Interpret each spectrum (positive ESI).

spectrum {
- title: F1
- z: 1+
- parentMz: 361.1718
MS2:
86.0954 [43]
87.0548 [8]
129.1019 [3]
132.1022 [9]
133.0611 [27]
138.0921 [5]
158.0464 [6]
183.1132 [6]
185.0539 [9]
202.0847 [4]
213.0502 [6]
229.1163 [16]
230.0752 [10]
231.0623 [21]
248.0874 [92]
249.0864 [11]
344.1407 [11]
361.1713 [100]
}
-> Likely formula C14H24N4O7 ([M+H]+, ion C14H25N4O7+). Retention 0.5 min.
Peak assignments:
- m/z 86.0954 C5H12N+
- m/z 87.0548 C3H7N2O+
- m/z 185.0539 C7H9N2O4+
- m/z 202.0847 C12H12NO2+
- m/z 213.0502 C8H9N2O5+
- m/z 229.1163 C10H17N2O4+
- m/z 230.0752 C8H12N3O5+
- m/z 231.0623 C11H9N3O3+•
- m/z 249.0864 C12H13N2O4+
- m/z 361.1713 precursor

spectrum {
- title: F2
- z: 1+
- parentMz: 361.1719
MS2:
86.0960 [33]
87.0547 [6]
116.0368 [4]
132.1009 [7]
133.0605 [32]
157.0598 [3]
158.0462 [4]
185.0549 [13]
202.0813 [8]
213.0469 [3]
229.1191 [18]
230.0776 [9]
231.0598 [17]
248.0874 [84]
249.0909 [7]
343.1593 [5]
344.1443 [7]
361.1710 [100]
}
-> Likely formula C14H24N4O7 ([M+H]+, ion C14H25N4O7+). Retention 0.6 min.
Peak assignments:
- m/z 86.0960 C5H12N+
- m/z 87.0547 C3H7N2O+
- m/z 132.1009 C6H14NO2+
- m/z 133.0605 C4H9N2O3+
- m/z 185.0549 C7H9N2O4+
- m/z 202.0813 C7H12N3O4+
- m/z 229.1191 C13H15N3O+•
- m/z 231.0598 C8H11N2O6+
- m/z 343.1593 C14H23N4O6+ loss of H2O
- m/z 344.1443 C14H22N3O7+ loss of NH3
- m/z 361.1710 precursor

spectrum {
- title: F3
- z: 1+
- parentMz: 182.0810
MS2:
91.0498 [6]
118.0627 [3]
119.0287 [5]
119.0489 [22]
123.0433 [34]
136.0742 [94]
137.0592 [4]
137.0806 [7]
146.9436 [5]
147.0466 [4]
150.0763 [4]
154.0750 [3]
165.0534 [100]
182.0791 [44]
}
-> Neutral formula C9H11NO3 ([M+H]+); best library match Tyrosine, SMILES NC(Cc1ccc(O)cc1)C(=O)O. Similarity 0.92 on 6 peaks. Retention 0.6 min.
Peak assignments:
- m/z 119.0489 C8H7O+ loss of CH5NO2
- m/z 123.0433 C7H7O2+ loss of C2H5NO
- m/z 136.0742 C8H10NO+ loss of CH2O2
- m/z 165.0534 C9H9O3+ loss of NH3
- m/z 182.0791 precursor

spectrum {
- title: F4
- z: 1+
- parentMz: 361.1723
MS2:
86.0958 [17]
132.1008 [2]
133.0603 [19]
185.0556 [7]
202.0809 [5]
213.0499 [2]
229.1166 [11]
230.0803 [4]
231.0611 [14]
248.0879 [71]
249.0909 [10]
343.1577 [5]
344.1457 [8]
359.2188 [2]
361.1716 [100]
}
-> Likely formula C14H24N4O7 ([M+H]+, ion C14H25N4O7+). Retention 0.6 min.
Peak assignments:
- m/z 86.0958 C5H12N+
- m/z 133.0603 C4H9N2O3+
- m/z 202.0809 C7H12N3O4+
- m/z 229.1166 C10H17N2O4+
- m/z 230.0803 C13H12NO3+
- m/z 343.1577 C14H23N4O6+ loss of H2O
- m/z 361.1716 precursor

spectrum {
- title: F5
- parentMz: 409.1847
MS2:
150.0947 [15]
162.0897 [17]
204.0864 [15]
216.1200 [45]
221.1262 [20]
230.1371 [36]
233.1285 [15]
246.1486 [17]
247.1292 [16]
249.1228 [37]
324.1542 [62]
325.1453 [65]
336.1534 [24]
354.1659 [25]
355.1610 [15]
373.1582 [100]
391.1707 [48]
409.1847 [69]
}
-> Unknown. Retention 0.7 min.

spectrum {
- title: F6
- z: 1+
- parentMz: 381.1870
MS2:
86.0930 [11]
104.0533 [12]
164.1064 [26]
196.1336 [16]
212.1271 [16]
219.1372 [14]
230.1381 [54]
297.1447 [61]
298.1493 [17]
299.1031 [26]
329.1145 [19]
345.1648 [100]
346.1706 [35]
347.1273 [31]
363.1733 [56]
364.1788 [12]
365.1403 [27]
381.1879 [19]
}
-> Likely formula C15H28N2O9 ([M+H]+, ion C15H29N2O9+). Likely class: Carboxylic acids and derivatives. Retention 0.8 min.
Peak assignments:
- m/z 164.1064 C10H14NO+
- m/z 212.1271 C11H18NO3+
- m/z 219.1372 C14H19O2+
- m/z 230.1381 C11H20NO4+
- m/z 345.1648 C15H25N2O7+ loss of 2 H2O
- m/z 363.1733 C15H27N2O8+ loss of H2O
- m/z 381.1879 precursor

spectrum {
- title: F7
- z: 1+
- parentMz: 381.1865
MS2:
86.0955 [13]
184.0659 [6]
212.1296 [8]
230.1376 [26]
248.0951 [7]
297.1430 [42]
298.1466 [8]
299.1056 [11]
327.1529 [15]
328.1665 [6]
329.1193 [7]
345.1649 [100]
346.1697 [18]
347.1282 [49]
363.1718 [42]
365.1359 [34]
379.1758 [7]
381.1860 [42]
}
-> Likely formula C15H28N2O9 ([M+H]+, ion C15H29N2O9+). Likely class: Carboxylic acids and derivatives. Retention 0.8 min.
Peak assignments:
- m/z 86.0955 C5H12N+
- m/z 230.1376 C11H20NO4+
- m/z 297.1430 C14H21N2O5+ loss of CH8O4
- m/z 299.1056 C9H19N2O9+ loss of C6H10
- m/z 327.1529 C15H23N2O6+ loss of 3 H2O
- m/z 345.1649 C15H25N2O7+ loss of 2 H2O
- m/z 381.1860 precursor

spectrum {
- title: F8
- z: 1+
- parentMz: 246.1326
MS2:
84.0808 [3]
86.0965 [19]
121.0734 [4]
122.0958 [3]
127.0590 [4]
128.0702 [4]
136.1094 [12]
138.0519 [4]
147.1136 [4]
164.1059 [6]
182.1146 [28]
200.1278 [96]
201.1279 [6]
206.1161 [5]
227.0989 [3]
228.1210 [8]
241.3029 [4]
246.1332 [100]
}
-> Likely formula C11H19NO5 ([M+H]+, ion C11H20NO5+). Retention 0.8 min.
Peak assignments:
- m/z 86.0965 C5H12N+
- m/z 164.1059 C10H14NO+ loss of CH6O4
- m/z 200.1278 C10H18NO3+ loss of CH2O2
- m/z 228.1210 C11H18NO4+ loss of H2O
- m/z 246.1332 precursor

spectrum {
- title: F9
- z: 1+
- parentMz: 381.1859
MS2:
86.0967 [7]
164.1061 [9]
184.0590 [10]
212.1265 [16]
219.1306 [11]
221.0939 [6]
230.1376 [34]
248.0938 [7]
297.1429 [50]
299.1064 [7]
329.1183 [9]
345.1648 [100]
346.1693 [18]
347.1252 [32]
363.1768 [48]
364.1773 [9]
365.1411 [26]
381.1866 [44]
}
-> Likely formula C15H28N2O9 ([M+H]+, ion C15H29N2O9+). Likely class: Carboxylic acids and derivatives. Retention 0.9 min.
Peak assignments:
- m/z 86.0967 C5H12N+
- m/z 164.1061 C10H14NO+
- m/z 184.0590 C8H10NO4+
- m/z 212.1265 C11H18NO3+
- m/z 230.1376 C11H20NO4+
- m/z 297.1429 C14H21N2O5+ loss of CH8O4
- m/z 299.1064 C9H19N2O9+ loss of C6H10
- m/z 345.1648 C15H25N2O7+ loss of 2 H2O
- m/z 381.1866 precursor

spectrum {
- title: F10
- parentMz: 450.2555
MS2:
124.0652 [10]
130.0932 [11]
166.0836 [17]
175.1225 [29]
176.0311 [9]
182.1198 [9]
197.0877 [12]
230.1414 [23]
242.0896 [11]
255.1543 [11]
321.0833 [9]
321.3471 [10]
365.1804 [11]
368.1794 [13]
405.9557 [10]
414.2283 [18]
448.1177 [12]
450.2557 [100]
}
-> Unknown. Retention 1.1 min.

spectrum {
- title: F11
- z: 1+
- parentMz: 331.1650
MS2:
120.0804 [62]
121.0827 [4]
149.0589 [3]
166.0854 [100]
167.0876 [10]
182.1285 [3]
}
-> The ion is C18H23N2O4+. Likely class: Carboxylic acids and derivatives. Retention 1.2 min.
Peak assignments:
- m/z 120.0804 C8H10N+
- m/z 166.0854 C9H12NO2+

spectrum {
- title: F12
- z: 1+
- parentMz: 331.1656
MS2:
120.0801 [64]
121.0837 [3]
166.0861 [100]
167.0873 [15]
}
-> The ion is C18H23N2O4+. Likely class: Carboxylic acids and derivatives. Retention 1.2 min.
Peak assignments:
- m/z 120.0801 C8H10N+
- m/z 166.0861 C9H12NO2+

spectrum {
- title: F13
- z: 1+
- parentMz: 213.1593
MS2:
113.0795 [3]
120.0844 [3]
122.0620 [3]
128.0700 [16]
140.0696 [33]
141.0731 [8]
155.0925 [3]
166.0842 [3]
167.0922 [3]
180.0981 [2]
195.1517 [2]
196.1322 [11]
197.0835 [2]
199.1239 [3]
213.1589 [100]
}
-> The ion is C11H21N2O2+. Retention 1.3 min.
Peak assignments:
- m/z 128.0700 C6H10NO2+ loss of C5H11N
- m/z 140.0696 C7H10NO2+ loss of C4H11N
- m/z 196.1322 C11H18NO2+ loss of NH3
- m/z 213.1589 precursor

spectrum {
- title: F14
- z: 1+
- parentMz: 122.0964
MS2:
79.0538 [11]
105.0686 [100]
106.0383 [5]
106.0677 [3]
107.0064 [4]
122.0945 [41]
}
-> The ion is C8H12N+. Likely class: Benzene and substituted derivatives. Retention 1.6 min.
Peak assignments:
- m/z 79.0538 C6H7+ loss of C2H5N
- m/z 105.0686 C8H9+ loss of NH3
- m/z 122.0945 precursor

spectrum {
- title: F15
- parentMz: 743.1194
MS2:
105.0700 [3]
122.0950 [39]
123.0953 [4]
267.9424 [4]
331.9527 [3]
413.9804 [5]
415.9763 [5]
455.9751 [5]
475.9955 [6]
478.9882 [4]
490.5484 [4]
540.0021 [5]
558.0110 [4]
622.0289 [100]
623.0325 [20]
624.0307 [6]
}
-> Not annotated. Retention 1.7 min.

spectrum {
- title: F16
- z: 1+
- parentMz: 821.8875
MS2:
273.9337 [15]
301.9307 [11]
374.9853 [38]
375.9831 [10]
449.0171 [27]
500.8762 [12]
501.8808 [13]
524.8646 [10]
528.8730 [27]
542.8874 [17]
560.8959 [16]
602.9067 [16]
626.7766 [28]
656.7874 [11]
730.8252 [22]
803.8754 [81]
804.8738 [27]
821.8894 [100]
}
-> Precursor ion composition ; no structure assigned. Retention 2.0 min.

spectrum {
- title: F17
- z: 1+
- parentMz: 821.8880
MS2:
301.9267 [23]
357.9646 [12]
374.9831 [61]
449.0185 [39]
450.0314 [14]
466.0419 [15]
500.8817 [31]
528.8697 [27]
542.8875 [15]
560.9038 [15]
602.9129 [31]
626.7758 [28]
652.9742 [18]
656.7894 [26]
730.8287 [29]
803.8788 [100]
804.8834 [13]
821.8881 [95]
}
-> C19H26I3N3O9, [M+H]+: Iohexol or an isomer (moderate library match). CC(=O)N(CC(O)CO)c1c(I)c(C(=O)NCC(O)CO)c(I)c(C(=O)NCC(O)CO)c1I. Class: Benzenoids > Benzene and substituted derivatives. Retention 2.0 min.

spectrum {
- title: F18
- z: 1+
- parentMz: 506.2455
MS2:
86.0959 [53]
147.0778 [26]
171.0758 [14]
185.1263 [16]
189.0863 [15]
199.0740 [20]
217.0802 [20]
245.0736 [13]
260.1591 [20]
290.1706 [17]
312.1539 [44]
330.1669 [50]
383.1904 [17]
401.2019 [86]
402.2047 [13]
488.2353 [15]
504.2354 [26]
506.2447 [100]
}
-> Likely formula C20H35N5O10 ([M+H]+, ion C20H36N5O10+). Retention 2.1 min.
Peak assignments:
- m/z 86.0959 C5H12N+
- m/z 147.0778 C8H9N3+•
- m/z 171.0758 C7H11N2O3+
- m/z 189.0863 C7H13N2O4+
- m/z 199.0740 C13H11O2+
- m/z 217.0802 C8H13N2O5+
- m/z 260.1591 C11H22N3O4+
- m/z 312.1539 C14H22N3O5+
- m/z 506.2447 precursor

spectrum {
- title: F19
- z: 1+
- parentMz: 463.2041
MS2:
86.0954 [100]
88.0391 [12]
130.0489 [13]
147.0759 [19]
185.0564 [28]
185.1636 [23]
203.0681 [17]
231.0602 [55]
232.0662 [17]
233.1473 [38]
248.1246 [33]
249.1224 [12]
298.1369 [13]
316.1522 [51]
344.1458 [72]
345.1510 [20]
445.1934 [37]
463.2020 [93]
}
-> Likely formula C18H30N4O10 ([M+H]+, ion C18H31N4O10+). Likely class: Polypeptides. Retention 2.1 min.
Peak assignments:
- m/z 86.0954 C5H12N+
- m/z 88.0391 C3H6NO2+
- m/z 130.0489 C5H8NO3+
- m/z 147.0759 C5H11N2O3+
- m/z 185.0564 C10H7N3O+•
- m/z 185.1636 C10H21N2O+
- m/z 231.0602 C8H11N2O6+
- m/z 233.1473 C10H21N2O4+
- m/z 249.1224 C13H17N2O3+
- m/z 298.1369 C13H20N3O5+
- m/z 316.1522 C16H20N4O3+•
- m/z 463.2020 precursor

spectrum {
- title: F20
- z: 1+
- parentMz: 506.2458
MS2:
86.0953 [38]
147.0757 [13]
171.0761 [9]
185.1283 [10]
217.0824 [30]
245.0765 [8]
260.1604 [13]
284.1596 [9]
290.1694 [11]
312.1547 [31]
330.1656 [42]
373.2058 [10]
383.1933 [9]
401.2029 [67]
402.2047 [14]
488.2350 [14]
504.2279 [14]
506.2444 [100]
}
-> Likely formula C20H35N5O10 ([M+H]+, ion C20H36N5O10+). Retention 2.1 min.
Peak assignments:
- m/z 86.0953 C5H12N+
- m/z 147.0757 C5H11N2O3+
- m/z 171.0761 C7H11N2O3+
- m/z 185.1283 C9H17N2O2+
- m/z 217.0824 C11H11N3O2+•
- m/z 284.1596 C13H22N3O4+
- m/z 290.1694 C12H24N3O5+
- m/z 506.2444 precursor

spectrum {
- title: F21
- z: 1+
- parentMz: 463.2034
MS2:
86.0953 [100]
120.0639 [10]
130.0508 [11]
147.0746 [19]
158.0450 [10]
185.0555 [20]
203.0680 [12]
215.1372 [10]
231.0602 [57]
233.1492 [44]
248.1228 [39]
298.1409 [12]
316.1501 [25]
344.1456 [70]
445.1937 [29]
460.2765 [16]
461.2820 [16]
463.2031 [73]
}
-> Likely formula C18H30N4O10 ([M+H]+, ion C18H31N4O10+). Retention 2.1 min.
Peak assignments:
- m/z 86.0953 C5H12N+
- m/z 120.0639 C4H10NO3+
- m/z 130.0508 C8H6N2+•
- m/z 147.0746 C5H11N2O3+
- m/z 185.0555 C7H9N2O4+
- m/z 203.0680 C10H9N3O2+•
- m/z 215.1372 C10H19N2O3+
- m/z 231.0602 C8H11N2O6+
- m/z 233.1492 C10H21N2O4+
- m/z 248.1228 C9H18N3O5+
- m/z 298.1409 C16H18N4O2+•
- m/z 463.2031 precursor

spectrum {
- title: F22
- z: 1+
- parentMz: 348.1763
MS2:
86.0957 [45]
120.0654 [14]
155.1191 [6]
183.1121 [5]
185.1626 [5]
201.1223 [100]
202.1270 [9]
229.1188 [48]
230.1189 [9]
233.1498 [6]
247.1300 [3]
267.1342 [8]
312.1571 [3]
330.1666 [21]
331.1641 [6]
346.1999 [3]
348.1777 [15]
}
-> Likely formula C14H25N3O7 ([M+H]+, ion C14H26N3O7+). Retention 2.2 min.
Ranked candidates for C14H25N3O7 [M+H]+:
- Asp-Leu-Thr, CC(C)CC(NC(=O)C(N)CC(=O)O)C(=O)NC(C(=O)O)C(C)O, p=19%
- Asp-Ile-Thr, CCC(C)C(NC(=O)C(N)CC(=O)O)C(=O)NC(C(=O)O)C(C)O, p=13%
- none of these, p=68%
Peak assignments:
- m/z 86.0957 C5H12N+
- m/z 120.0654 C4H10NO3+
- m/z 183.1121 C9H15N2O2+
- m/z 201.1223 C9H17N2O3+
- m/z 229.1188 C13H15N3O+•
- m/z 348.1777 precursor

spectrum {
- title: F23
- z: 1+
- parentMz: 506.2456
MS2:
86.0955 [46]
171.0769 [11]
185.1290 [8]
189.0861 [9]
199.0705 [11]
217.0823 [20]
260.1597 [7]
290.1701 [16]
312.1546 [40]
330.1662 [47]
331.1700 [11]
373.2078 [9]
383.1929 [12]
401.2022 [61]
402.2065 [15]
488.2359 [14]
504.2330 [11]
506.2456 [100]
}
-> Likely formula C20H35N5O10 ([M+H]+, ion C20H36N5O10+). Retention 2.2 min.
Peak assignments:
- m/z 86.0955 C5H12N+
- m/z 189.0861 C7H13N2O4+
- m/z 199.0705 C8H11N2O4+
- m/z 217.0823 C11H11N3O2+•
- m/z 260.1597 C11H22N3O4+
- m/z 290.1701 C12H24N3O5+
- m/z 506.2456 precursor

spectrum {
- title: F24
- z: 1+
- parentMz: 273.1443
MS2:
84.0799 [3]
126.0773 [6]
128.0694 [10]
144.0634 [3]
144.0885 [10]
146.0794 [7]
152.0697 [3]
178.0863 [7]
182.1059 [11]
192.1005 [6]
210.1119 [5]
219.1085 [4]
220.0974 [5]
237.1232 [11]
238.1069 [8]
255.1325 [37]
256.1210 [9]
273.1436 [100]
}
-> The ion is C12H21N2O5+. Retention 2.2 min.
Peak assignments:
- m/z 84.0799 C5H10N+
- m/z 128.0694 C6H10NO2+
- m/z 146.0794 C6H12NO3+
- m/z 152.0697 C8H10NO2+
- m/z 192.1005 C11H14NO2+ loss of CH7NO3
- m/z 210.1119 C11H16NO3+ loss of CH5NO2
- m/z 238.1069 C12H16NO4+ loss of H2O + NH3
- m/z 255.1325 C12H19N2O4+ loss of H2O
- m/z 273.1436 precursor

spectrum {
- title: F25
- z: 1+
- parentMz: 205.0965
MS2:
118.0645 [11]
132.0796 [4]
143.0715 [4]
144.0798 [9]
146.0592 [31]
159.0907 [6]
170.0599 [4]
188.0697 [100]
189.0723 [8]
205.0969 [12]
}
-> Putatively Tryptophan (C11H12N2O2, [M+H]+): NC(Cc1c[nH]c2ccccc12)C(=O)O The spectrum does not separate it from O=C(O)CNCc1c[nH]c2ccccc12. Belongs to Organoheterocyclic compounds / Indoles and derivatives. Retention 2.2 min.
Peak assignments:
- m/z 118.0645 C8H8N+ loss of C3H5NO2
- m/z 132.0796 C9H10N+ loss of C2H3NO2
- m/z 144.0798 C10H10N+ loss of CH3NO2
- m/z 146.0592 C9H8NO+ loss of C2H5NO
- m/z 159.0907 C10H11N2+ loss of CH2O2
- m/z 170.0599 C11H8NO+ loss of H2O + NH3
- m/z 188.0697 C11H10NO2+ loss of NH3
- m/z 205.0969 precursor

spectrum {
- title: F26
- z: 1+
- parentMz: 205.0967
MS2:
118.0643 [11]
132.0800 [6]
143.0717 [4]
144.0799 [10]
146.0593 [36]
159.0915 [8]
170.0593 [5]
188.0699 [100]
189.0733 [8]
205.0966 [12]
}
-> [M+H]+, C11H12N2O2, NC(Cc1c[nH]c2ccccc12)C(=O)O, Tryptophan [level 2] Ambiguous: O=C(O)CNCc1c[nH]c2ccccc12 fits too. Retention 2.2 min.
Peak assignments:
- m/z 118.0643 C8H8N+ loss of C3H5NO2
- m/z 132.0800 C9H10N+ loss of C2H3NO2
- m/z 144.0799 C10H10N+ loss of CH3NO2
- m/z 146.0593 C9H8NO+ loss of C2H5NO
- m/z 159.0915 C10H11N2+ loss of CH2O2
- m/z 170.0593 C11H8NO+ loss of H2O + NH3
- m/z 188.0699 C11H10NO2+ loss of NH3
- m/z 205.0966 precursor

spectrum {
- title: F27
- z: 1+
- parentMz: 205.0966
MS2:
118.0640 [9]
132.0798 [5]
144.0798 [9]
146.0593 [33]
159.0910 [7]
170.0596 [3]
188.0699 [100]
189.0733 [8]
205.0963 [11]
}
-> [M+H]+, C11H12N2O2, NC(Cc1c[nH]c2ccccc12)C(=O)O, Tryptophan [level 2] Alternative with the same formula: O=C(O)CNCc1c[nH]c2ccccc12. Belongs to Organoheterocyclic compounds > Indoles and derivatives. Retention 2.2 min.
Peak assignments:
- m/z 118.0640 C8H8N+ loss of C3H5NO2
- m/z 132.0798 C9H10N+ loss of C2H3NO2
- m/z 144.0798 C10H10N+ loss of CH3NO2
- m/z 146.0593 C9H8NO+ loss of C2H5NO
- m/z 159.0910 C10H11N2+ loss of CH2O2
- m/z 170.0596 C11H8NO+ loss of H2O + NH3
- m/z 188.0699 C11H10NO2+ loss of NH3
- m/z 205.0963 precursor

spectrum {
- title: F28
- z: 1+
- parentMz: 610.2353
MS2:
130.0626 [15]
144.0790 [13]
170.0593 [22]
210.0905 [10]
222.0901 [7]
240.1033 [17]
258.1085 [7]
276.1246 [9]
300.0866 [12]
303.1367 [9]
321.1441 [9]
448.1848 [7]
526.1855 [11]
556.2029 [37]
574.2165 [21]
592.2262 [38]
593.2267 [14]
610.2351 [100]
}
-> Formula only (level 4): C30H30F3N7O4, [M+H]+. Retention 2.2 min.
Peak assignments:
- m/z 144.0790 C10H10N+
- m/z 556.2029 C30H25F3N7O+ loss of 3 H2O
- m/z 574.2165 C30H27F3N7O2+ loss of 2 H2O
- m/z 592.2262 C30H29F3N7O3+ loss of H2O
- m/z 610.2351 precursor

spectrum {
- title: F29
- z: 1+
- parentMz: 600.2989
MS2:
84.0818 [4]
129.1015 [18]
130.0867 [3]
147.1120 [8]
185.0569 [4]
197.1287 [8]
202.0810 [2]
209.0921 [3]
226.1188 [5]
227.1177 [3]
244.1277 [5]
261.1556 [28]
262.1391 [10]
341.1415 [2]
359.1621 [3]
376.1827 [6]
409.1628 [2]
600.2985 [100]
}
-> Likely formula C25H41N7O10 ([M+H]+, ion C25H42N7O10+). Likely class: Peptidomimetics. Retention 2.2 min.
Ranked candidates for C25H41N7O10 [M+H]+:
- CCC(C)C(NC(=O)C1CCC(=O)N1)C(=O)NC(CC(=O)O)C(=O)NC(CC(N)=O)C(=O)NC(CCCCN)C(=O)O (in silico), p=15%
- none of these, p=85%
Peak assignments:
- m/z 129.1015 C6H13N2O+
- m/z 147.1120 C6H15N2O2+
- m/z 185.0569 C10H7N3O+•
- m/z 202.0810 C7H12N3O4+
- m/z 226.1188 C12H18O4+•
- m/z 244.1277 C10H18N3O4+
- m/z 341.1415 C13H25O10+
- m/z 600.2985 precursor

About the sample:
Organism or sample type: Homo sapiens
Mass spectrometer: maXis
Study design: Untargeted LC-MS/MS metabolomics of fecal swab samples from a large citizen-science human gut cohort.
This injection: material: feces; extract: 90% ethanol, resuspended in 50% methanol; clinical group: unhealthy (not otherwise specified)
Study: AmericanGut3K dataset
